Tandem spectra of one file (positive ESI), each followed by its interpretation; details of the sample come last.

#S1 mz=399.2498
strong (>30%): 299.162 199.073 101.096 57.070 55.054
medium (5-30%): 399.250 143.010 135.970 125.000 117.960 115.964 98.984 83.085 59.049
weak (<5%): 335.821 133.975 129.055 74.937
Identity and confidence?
Tri(butoxyethyl)phosphate, CCCCOCCOP(=O)(OCCOCCCC)OCCOCCCC; C18H39O7P, [M+H]+. No standard was run. Likely class: Organic phosphoric acids and derivatives. Estimated probability 0.96. It comes off at 7.6 min.
Possible structures for C18H39O7P [M+H]+ (probability): Tri(butoxyethyl)phosphate, CCCCOCCOP(=O)(OCCOCCCC)OCCOCCCC, p=0.96 | not listed, p=0.04
Annotated peaks: 55.054 C4H7+ | 57.070 C4H9+ from *CCCC | 59.049 C3H7O+ | 83.085 C6H11+ | 98.984 H4O4P+ | 101.096 C6H13O+ from *CCOCCCC | 125.000 C2H6O4P+ | 129.055 C6H9O3+ | 143.010 C2H8O5P+ | 199.073 C6H16O5P+ | 299.162 C12H28O6P+ from *OP(=O)(OCCOCCCC)OCCOCCCC | 399.250 C18H40O7P+ precursor

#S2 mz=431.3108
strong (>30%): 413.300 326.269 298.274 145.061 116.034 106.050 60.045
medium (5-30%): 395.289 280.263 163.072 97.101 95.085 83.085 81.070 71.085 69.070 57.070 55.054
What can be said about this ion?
Likely formula C22H42N2O6 ([M+H]+, ion C22H43N2O6+). Likely class: Carboxylic acids and derivatives. Estimated probability 0.97. It comes off at 7.6 min.
Possible structures for C22H42N2O6 [M+H]+ (probability): N-3-hydroxy-13-methyl-hexadecanoyl glycyl-serine, CC(C)CCCCCCCCCCCC(O)CC(=O)NCC(=O)NC(CO)C(=O)O, p=0.30 | CCCCCCCCCCCCCCC(O)CC(=O)NCC(=O)NC(CO)C(=O)O (in silico), p=0.03 | CCCC(C)CCCCCCCCCC(O)CC(=O)NCC(=O)NC(CO)C(=O)O, p=0.03 | not listed, p=0.64
Annotated peaks: 55.054 C4H7+ | 57.070 C4H9+ | 60.045 C2H6NO+ | 69.070 C5H9+ | 71.085 C5H11+ | 81.070 C6H9+ | 83.085 C6H11+ | 95.085 C7H11+ | 97.101 C7H13+ | 106.050 C3H8NO3+ | 116.034 C4H6NO3+ | 145.061 C5H9N2O3+ | 163.072 C5H11N2O4+ | 280.263 C18H34NO+ (loss of C4H9NO5) | 298.274 C18H36NO2+ (loss of C4H7NO4) | 326.269 C19H36NO3+ (loss of C3H7NO3) | 395.289 C22H39N2O4+ (loss of 2 H2O) | 413.300 C22H41N2O5+ (loss of H2O)

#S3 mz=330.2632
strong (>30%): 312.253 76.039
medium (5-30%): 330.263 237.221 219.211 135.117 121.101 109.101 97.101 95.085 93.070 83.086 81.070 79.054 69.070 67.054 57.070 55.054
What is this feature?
[M+H]+, C18H35NO4, CCCCCCCCCCCCCC(O)CC(=O)NCC(=O)O, 3-hydroxyhexadecanoyl glycine [level 2] Chain isomers are possible. Class: Organic acids and derivatives / Carboxylic acids and derivatives. It comes off at 7.7 min.
Annotated peaks: 55.054 C4H7+ | 57.070 C4H9+ | 67.054 C5H7+ | 69.070 C5H9+ | 76.039 C2H6NO2+ | 79.054 C6H7+ | 81.070 C6H9+ | 83.086 C6H11+ | 93.070 C7H9+ | 95.085 C7H11+ | 97.101 C7H13+ | 109.101 C8H13+ | 121.101 C9H13+ | 135.117 C10H15+ (loss of C8H21NO4) | 219.211 C16H27+ (loss of C2H9NO4) | 237.221 C16H29O+ (loss of C2H7NO3) | 312.253 C18H34NO3+ (loss of H2O) | 330.263 C18H36NO4+ precursor

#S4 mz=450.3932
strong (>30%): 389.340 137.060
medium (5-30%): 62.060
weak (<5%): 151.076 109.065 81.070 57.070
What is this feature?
Composition C28H52NO3+; not identified further. Estimated probability 0.93. It comes off at 7.7 min.
Annotated peaks: 62.060 C2H8NO+ | 137.060 C8H9O2+ | 389.340 C26H45O2+ (loss of C2H7NO)

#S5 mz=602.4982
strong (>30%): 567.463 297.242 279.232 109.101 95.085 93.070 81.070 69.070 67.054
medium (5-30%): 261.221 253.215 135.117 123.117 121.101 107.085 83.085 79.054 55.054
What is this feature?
Composition C34H68NO7+; not identified further. Estimated probability 0.94. It comes off at 7.8 min.
Annotated peaks: 55.054 C4H7+ | 67.054 C5H7+ | 69.070 C5H9+ | 79.054 C6H7+ | 81.070 C6H9+ | 83.085 C6H11+ | 93.070 C7H9+ | 95.085 C7H11+ | 107.085 C8H11+ | 109.101 C8H13+ | 121.101 C9H13+ | 123.117 C9H15+ | 135.117 C10H15+ | 253.215 C16H29O2+ | 261.221 C18H29O+ | 279.232 C18H31O2+ | 297.242 C18H33O3+ | 567.463 C34H63O6+ (loss of H2O + NH3)

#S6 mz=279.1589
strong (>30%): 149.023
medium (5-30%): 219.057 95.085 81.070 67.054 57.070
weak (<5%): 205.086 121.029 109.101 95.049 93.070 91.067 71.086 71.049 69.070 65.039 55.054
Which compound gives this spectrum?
Tentative: Dibutyl phthalate (C16H22O4, [M+H]+), C(CC)COC(=O)c1ccccc1C(=O)OCCCC, or a close isomer. Belongs to Benzene and substituted derivatives. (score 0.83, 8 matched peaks). It comes off at 7.8 min.
Annotated peaks: 55.054 C4H7+ | 57.070 C4H9+ | 67.054 C5H7+ | 69.070 C5H9+ | 81.070 C6H9+ (loss of C10H14O4) | 95.085 C7H11+ (loss of C9H12O4) | 109.101 C8H13+ (loss of C8H10O4) | 121.029 C7H5O2+ (loss of C9H18O2) | 149.023 C8H5O3+ (loss of C8H18O)

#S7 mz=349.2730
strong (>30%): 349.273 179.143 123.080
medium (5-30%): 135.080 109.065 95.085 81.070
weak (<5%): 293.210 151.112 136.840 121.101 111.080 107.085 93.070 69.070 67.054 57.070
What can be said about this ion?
Composition C22H37O3+; not identified further. Likely class: Fatty Acyls. Estimated probability 1.00. It comes off at 7.8 min.
Annotated peaks: 81.070 C6H9+ | 95.085 C7H11+ | 109.065 C7H9O+ | 123.080 C8H11O+ | 135.080 C9H11O+ | 179.143 C12H19O+ (loss of C10H18O2) | 349.273 C22H37O3+ precursor

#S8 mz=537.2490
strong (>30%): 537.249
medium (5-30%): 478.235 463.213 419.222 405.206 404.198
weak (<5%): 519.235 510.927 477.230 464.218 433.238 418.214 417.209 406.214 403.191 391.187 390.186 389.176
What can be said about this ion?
Likely formula C32H32N4O4 ([M+H]+, ion C32H33N4O4+). Likely class: Tetrapyrroles and derivatives. Estimated probability 0.98. It comes off at 7.9 min.
Possible structures for C32H32N4O4 [M+H]+ (probability): C=Cc1c(C)c2cc3cc(C)c(cc4nc(cc5nc(cc1[nH]2)C(C)=C5CCC(=O)O)C(CCC(=O)O)=C4C)[nH]3, p=0.26 | CCC1=C(C)C2=CC3=NC(=CC4=NC(=CC5=NC(=CC1=N2)C(C)=C5)C(C)=C4CCC(=O)O)C(CCC(=O)O)=C3C, p=0.12 | C=Cc1c(C)c2cc3nc(cc4[nH]c(cc5nc(cc1[nH]2)C(C)=C5CC)c(C)c4C(=O)O)C(CCC(=O)O)=C3C, p=0.03 | not listed, p=0.59
Annotated peaks: 390.186 C28H24NO+ (loss of C4H9N3O3) | 405.206 C27H25N4+ (loss of C5H8O4) | 463.213 C29H27N4O2+ (loss of C3H6O2) | 478.235 C30H30N4O2+• | 537.249 C32H33N4O4+ precursor

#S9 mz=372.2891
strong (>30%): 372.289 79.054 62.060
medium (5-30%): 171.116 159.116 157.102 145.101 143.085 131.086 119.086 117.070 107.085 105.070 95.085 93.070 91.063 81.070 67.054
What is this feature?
NAE 22:6, C24H37NO2, [M+H]+; N-acylethanolamine by its class-specific fragments. It comes off at 7.9 min.
Annotated peaks: 62.060 C2H8NO+ | 67.054 C5H7+ | 79.054 C6H7+ | 81.070 C6H9+ | 93.070 C7H9+ | 95.085 C7H11+ | 105.070 C8H9+ | 107.085 C8H11+ | 117.070 C9H9+ | 119.086 C9H11+ | 131.086 C10H11+ | 143.085 C11H11+ | 145.101 C11H13+ | 159.116 C12H15+ | 171.116 C13H15+ | 372.289 C24H38NO2+ precursor

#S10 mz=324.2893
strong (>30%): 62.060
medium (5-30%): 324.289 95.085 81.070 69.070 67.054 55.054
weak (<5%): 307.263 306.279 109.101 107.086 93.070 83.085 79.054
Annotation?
[M+H]+ of NAE 18:2, C20H37NO2. Estimated probability 0.99. It comes off at 8.0 min.
Annotated peaks: 55.054 C4H7+ | 62.060 C2H8NO+ | 67.054 C5H7+ | 69.070 C5H9+ | 81.070 C6H9+ | 95.085 C7H11+ | 109.101 C8H13+ | 324.289 C20H38NO2+ precursor

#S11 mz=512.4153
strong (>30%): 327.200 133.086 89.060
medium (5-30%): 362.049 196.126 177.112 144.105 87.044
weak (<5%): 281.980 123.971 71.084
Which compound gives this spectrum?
Likely formula C26H54O8 ([M+NH4]+, ion C26H58NO8+). Likely class: Organooxygen compounds. Estimated probability 0.96. It comes off at 8.1 min.
Possible structures for C26H54O8 [M+NH4]+ (probability): Dodecylheptaglycol, CCCCCCCCCCCCOCCOCCOCCOCCOCCOCCOCCO, p=0.30 | CCCCCCCCCCC(C)OCCOCCOCCOCCOCCOCCOCCO (in silico), p=0.05 | not listed, p=0.65
Annotated peaks: 87.044 C4H7O2+ | 89.060 C4H9O2+ | 133.086 C6H13O3+ | 177.112 C8H17O4+ | 327.200 C14H31O8+ (loss of C12H27N)

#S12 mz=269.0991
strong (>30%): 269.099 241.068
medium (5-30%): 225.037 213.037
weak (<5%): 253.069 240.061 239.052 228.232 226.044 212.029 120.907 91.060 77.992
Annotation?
2,4-Diethyl-thioxanthen-9-one, CCc1cc(CC)c2sc3ccccc3c(=O)c2c1; C17H16OS, [M+H]+. No standard was run. Likely class: Benzothiophenes. Estimated probability 0.96. It comes off at 8.2 min.
Possible structures for C17H16OS [M+H]+ (probability): 2,4-Diethyl-thioxanthen-9-one, CCc1cc(CC)c2sc3ccccc3c(=O)c2c1, p=0.96 | not listed, p=0.04
Annotated peaks: 213.037 C13H9OS+ (loss of C4H8) | 225.037 C14H9OS+ (loss of C3H8) | 226.044 C14H10OS+• | 239.052 C15H11OS+ (loss of C2H6) | 240.061 C15H12OS+• | 241.068 C15H13OS+ (loss of C2H4) | 253.069 C16H13OS+ (loss of CH4) | 269.099 C17H17OS+ precursor

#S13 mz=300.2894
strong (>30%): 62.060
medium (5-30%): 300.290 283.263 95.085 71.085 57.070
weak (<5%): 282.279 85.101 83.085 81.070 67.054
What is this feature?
Neutral formula C18H37NO2 ([M+H]+); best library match Palmitoylethanolamide, SMILES CCCCCCCCCCCCCCCC(=O)NCCO. Shorthand NAE 16:0. The spectrum does not place double bonds or branches. Belongs to Carboximidic acids and derivatives. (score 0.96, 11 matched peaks). It comes off at 8.3 min.
Annotated peaks: 57.070 C4H9+ | 62.060 C2H8NO+ | 67.054 C5H7+ | 71.085 C5H11+ | 81.070 C6H9+ | 83.085 C6H11+ | 85.101 C6H13+ | 95.085 C7H11+ | 282.279 C18H36NO+ (loss of H2O) | 283.263 C18H35O2+ (loss of NH3) | 300.290 C18H38NO2+ precursor

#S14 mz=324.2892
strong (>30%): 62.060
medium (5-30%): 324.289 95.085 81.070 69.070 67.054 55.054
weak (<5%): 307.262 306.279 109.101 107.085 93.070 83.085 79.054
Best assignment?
[M+H]+ of NAE 18:2, C20H37NO2. Estimated probability 0.99. It comes off at 8.4 min.
Annotated peaks: 55.054 C4H7+ | 62.060 C2H8NO+ | 67.054 C5H7+ | 69.070 C5H9+ | 81.070 C6H9+ | 93.070 C7H9+ | 95.085 C7H11+ | 307.262 C20H35O2+ (loss of NH3) | 324.289 C20H38NO2+ precursor

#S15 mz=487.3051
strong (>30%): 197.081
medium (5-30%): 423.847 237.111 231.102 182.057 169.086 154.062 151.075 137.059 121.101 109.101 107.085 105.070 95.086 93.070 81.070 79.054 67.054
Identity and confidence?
Composition C29H43O6+; not identified further. Likely class: Prenol lipids. Estimated probability 0.99. It comes off at 8.4 min.
Annotated peaks: 67.054 C5H7+ | 79.054 C6H7+ | 81.070 C6H9+ | 93.070 C7H9+ | 95.086 C7H11+ | 105.070 C8H9+ | 107.085 C8H11+ | 109.101 C8H13+ | 121.101 C9H13+ | 137.059 C8H9O2+ | 151.075 C9H11O2+ | 169.086 C9H13O3+ | 197.081 C10H13O4+ | 231.102 C14H15O3+ | 237.111 C13H17O4+

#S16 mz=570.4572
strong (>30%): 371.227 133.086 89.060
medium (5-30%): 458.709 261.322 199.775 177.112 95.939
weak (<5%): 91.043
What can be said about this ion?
Likely formula C29H60O9 ([M+NH4]+, ion C29H64NO9+). Likely class: Organooxygen compounds. Estimated probability 0.94. It comes off at 8.4 min.
Possible structures for C29H60O9 [M+NH4]+ (probability): CCCCCCCCCCCC(C)OCCOCCOCCOCCOCCOCCOCCOCCO, p=0.26 | CCCCCCCCCCCCCOCCOCCOCCOCCOCCOCCOCCOCCO, p=0.14 | CCCCCCCCCCC(CC)OCCOCCOCCOCCOCCOCCOCCOCCO (in silico), p=0.04 | CCCCCCC(CCCCCC)OCCOCCOCCOCCOCCOCCOCCOCCO (in silico), p=0.03 | not listed, p=0.53
Annotated peaks: 89.060 C4H9O2+ | 133.086 C6H13O3+ | 177.112 C8H17O4+ | 371.227 C16H35O9+ (loss of C13H29N)

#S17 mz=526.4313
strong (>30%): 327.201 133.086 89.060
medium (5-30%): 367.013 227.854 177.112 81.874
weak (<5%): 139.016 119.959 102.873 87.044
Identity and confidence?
Likely formula C27H56O8 ([M+NH4]+, ion C27H60NO8+). Likely class: Organooxygen compounds. Estimated probability 0.97. It comes off at 8.4 min.
Possible structures for C27H56O8 [M+NH4]+ (probability): CCCCCCCCCCCCCOCCOCCOCCOCCOCCOCCOCCO, p=0.19 | CCCCCCCCCCCC(C)OCCOCCOCCOCCOCCOCCOCCO (in silico), p=0.10 | not listed, p=0.71
Annotated peaks: 87.044 C4H7O2+ | 327.201 C14H31O8+ (loss of C13H29N)

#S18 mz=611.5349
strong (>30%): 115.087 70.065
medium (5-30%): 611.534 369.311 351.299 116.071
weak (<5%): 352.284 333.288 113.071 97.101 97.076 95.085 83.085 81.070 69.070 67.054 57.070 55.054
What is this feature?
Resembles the [M+H]+ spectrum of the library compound (CCCCCCCCCCCCCCC(=O)OC(CCCCCCC)CCCCCCC(=O)NC(CCCN)C(=O)O, m/z 597.5201); the precursor differs by +CH2. Ion C36H71N2O5+, neutral C36H70N2O5. The formula is firmer than the structure. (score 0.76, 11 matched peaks). It comes off at 8.4 min.
Annotated peaks: 70.065 C4H8N+ | 115.087 C5H11N2O+ | 116.071 C5H10NO2+ | 351.299 C21H39N2O2+ | 352.284 C21H38NO3+ | 369.311 C21H41N2O3+ | 611.534 C36H71N2O5+ precursor

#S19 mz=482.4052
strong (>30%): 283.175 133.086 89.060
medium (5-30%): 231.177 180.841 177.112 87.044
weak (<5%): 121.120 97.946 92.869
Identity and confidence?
Likely formula C25H52O7 ([M+NH4]+, ion C25H56NO7+). Likely class: Organooxygen compounds. Estimated probability 0.92. It comes off at 8.4 min.
Possible structures for C25H52O7 [M+NH4]+ (probability): CCCCCCCCCCCCCOCCOCCOCCOCCOCCOCCO, p=0.28 | CCCCCCCCCCCC(C)OCCOCCOCCOCCOCCOCCO (in silico), p=0.06 | not listed, p=0.66
Annotated peaks: 87.044 C4H7O2+ | 283.175 C12H27O7+ (loss of C13H29N)

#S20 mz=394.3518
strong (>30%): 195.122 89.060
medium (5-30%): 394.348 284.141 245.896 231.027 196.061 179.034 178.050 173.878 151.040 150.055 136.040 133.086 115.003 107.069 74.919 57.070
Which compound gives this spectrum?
Likely formula C21H44O5 ([M+NH4]+, ion C21H48NO5+). Likely class: Organooxygen compounds. Estimated probability 0.91. It comes off at 8.5 min.
Possible structures for C21H44O5 [M+NH4]+ (probability): 2-[2-[2-(2-tridecoxyethoxy)ethoxy]ethoxy]ethanol, CCCCCCCCCCCCCOCCOCCOCCOCCO, p=0.16 | CCCCCCCCCCCC(C)OCCOCCOCCOCCO (in silico), p=0.03 | not listed, p=0.81
Annotated peaks: 57.070 C4H9+ | 107.069 C4H11O3+ | 195.122 C8H19O5+ (loss of C13H29N) | 394.348 C21H48NO5+ precursor

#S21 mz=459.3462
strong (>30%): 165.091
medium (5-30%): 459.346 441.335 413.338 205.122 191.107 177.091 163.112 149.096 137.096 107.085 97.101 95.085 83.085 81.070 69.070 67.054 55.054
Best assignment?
Composition C29H47O4+; not identified further. Likely class: Prenol lipids. Estimated probability 1.00. It comes off at 8.5 min.
Annotated peaks: 55.054 C4H7+ | 67.054 C5H7+ | 69.070 C5H9+ | 81.070 C6H9+ | 83.085 C6H11+ | 95.085 C7H11+ | 97.101 C7H13+ | 107.085 C8H11+ | 137.096 C9H13O+ | 149.096 C10H13O+ | 163.112 C11H15O+ | 165.091 C10H13O2+ | 177.091 C11H13O2+ | 191.107 C12H15O2+ | 205.122 C13H17O2+ | 441.335 C29H45O3+ (loss of H2O) | 459.346 C29H47O4+ precursor

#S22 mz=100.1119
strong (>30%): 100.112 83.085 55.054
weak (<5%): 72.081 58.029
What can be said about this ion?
Composition C6H14N+; not identified further. Likely class: Organonitrogen compounds. Estimated probability 1.00. It comes off at 8.5 min.
Annotated peaks: 55.054 C4H7+ (loss of C2H7N) | 83.085 C6H11+ (loss of NH3) | 100.112 C6H14N+ precursor

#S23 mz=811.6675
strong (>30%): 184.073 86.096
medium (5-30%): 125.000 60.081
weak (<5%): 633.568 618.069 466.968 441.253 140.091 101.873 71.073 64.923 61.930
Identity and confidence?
[M+H]+ of SM 42:3;O2, C47H91N2O6P (rule-based lipid annotation). It comes off at 8.7 min.
Annotated peaks: 60.081 C3H10N+ | 86.096 C5H12N+ | 125.000 C2H6O4P+ | 184.073 C5H15NO4P+

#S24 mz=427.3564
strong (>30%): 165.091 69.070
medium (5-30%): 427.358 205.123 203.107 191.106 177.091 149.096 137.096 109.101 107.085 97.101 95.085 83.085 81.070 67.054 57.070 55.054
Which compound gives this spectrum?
Composition C29H47O2+; not identified further. Likely class: Prenol lipids. Estimated probability 0.99. It comes off at 8.7 min.
Annotated peaks: 55.054 C4H7+ | 57.070 C4H9+ | 67.054 C5H7+ | 69.070 C5H9+ | 81.070 C6H9+ | 83.085 C6H11+ | 95.085 C7H11+ | 97.101 C7H13+ | 107.085 C8H11+ | 109.101 C8H13+ | 137.096 C9H13O+ | 149.096 C10H13O+ | 165.091 C10H13O2+ | 177.091 C11H13O2+ | 191.106 C12H15O2+ | 203.107 C13H15O2+ | 427.358 C29H47O2+ precursor

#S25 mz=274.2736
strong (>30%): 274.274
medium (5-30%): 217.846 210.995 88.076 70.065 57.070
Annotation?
Likely formula C16H35NO2 ([M+H]+, ion C16H36NO2+). Estimated probability 0.97. It comes off at 9.1 min.
Possible structures (probability): Lauryldiethanolamine, CCCCCCCCCCCCN(CCO)CCO as [M+H]+, p=0.47 | Palmitic acid, CCCCCCCCCCCCCCCC(=O)O as [M+NH4]+, p=0.12 | not listed, p=0.41
Annotated peaks: 57.070 C4H9+ | 70.065 C4H8N+ | 88.076 C4H10NO+ (loss of C12H26O) | 274.274 C16H36NO2+ precursor

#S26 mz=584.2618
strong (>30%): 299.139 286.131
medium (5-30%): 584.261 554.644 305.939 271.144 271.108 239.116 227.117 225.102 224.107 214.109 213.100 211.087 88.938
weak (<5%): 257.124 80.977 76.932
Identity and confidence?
No annotation. It comes off at 9.1 min.

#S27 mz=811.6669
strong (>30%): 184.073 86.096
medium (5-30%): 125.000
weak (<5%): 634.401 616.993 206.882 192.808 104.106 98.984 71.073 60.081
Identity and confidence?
SM 42:3;O2, C47H91N2O6P, [M+H]+; sphingomyelin by its class-specific fragments. It comes off at 9.1 min.
Annotated peaks: 86.096 C5H12N+ | 98.984 H4O4P+ | 125.000 C2H6O4P+ | 184.073 C5H15NO4P+

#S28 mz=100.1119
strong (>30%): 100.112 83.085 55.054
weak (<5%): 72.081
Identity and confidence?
Composition C6H14N+; not identified further. Likely class: Organonitrogen compounds. Estimated probability 1.00. It comes off at 9.2 min.
Annotated peaks: 55.054 C4H7+ (loss of C2H7N) | 83.085 C6H11+ (loss of NH3) | 100.112 C6H14N+ precursor

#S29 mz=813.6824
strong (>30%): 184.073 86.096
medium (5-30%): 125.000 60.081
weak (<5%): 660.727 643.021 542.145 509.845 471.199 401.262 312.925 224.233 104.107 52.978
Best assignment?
SM 42:2;O2, C47H93N2O6P, [M+H]+; sphingomyelin by its class-specific fragments. It comes off at 9.6 min.
Annotated peaks: 60.081 C3H10N+ | 86.096 C5H12N+ | 125.000 C2H6O4P+ | 184.073 C5H15NO4P+

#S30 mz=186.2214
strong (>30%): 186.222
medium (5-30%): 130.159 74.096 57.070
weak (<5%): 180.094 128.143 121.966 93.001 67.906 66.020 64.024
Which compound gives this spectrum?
Composition C12H28N+; not identified further. Likely class: Organonitrogen compounds. Estimated probability 1.00. It comes off at 9.7 min.
Annotated peaks: 57.070 C4H9+ (loss of C8H19N) | 74.096 C4H12N+ (loss of C8H16) | 128.143 C8H18N+ (loss of C4H10) | 130.159 C8H20N+ (loss of C4H8) | 186.222 C12H28N+ precursor

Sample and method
Species: Mus musculus
MS platform: Q Exactive
Genotype: heterozygous Baat knockout
Material: feces
Extract: 70% methanol
Project: BAAT knockout mouse metabolome
Tags: Mouse, bile acid, BAAT
